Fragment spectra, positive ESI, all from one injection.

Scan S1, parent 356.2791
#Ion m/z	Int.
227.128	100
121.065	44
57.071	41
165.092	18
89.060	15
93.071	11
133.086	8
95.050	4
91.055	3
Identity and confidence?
Composition C20H38NO4+; not identified further. Estimated probability 1.00. RT 3.0 min.
Fragment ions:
- 227.128 C12H19O4+
- 165.092 C10H13O2+
- 121.065 C8H9O+
- 93.071 C7H9+
- 57.071 C4H9+

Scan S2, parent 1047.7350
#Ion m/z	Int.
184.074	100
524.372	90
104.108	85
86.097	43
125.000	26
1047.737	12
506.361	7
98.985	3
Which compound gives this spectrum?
Composition C52H109N2O14P2+; not identified further. Likely class: Glycerophospholipids. Estimated probability 0.99. RT 3.0 min.
Fragment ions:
- 1047.737 C52H109N2O14P2+ precursor
- 506.361 C26H53NO6P+
- 184.074 C5H15NO4P+
- 125.000 C2H6O4P+
- 104.108 C5H14NO+
- 86.097 C5H12N+

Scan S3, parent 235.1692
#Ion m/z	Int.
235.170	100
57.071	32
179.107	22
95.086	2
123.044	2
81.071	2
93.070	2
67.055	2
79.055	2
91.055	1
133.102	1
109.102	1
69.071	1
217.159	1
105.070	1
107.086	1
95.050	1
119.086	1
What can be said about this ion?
Composition C15H23O2+; not identified further. Estimated probability 1.00. RT 3.0 min.
Fragment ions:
- 235.170 C15H23O2+ precursor
- 179.107 C11H15O2+
- 133.102 C10H13+
- 123.044 C7H7O2+
- 95.086 C7H11+
- 93.070 C7H9+
- 91.055 C7H7+
- 81.071 C6H9+
- 79.055 C6H7+
- 67.055 C5H7+
- 57.071 C4H9+

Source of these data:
Acquired on: Q Exactive Plus
Study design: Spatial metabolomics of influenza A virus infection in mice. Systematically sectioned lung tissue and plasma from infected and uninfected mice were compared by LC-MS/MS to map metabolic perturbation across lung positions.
Run details: run type: pooled QC; method: C8 reverse phase, positive polarity, ddMS2, Q Exactive Plus
Study: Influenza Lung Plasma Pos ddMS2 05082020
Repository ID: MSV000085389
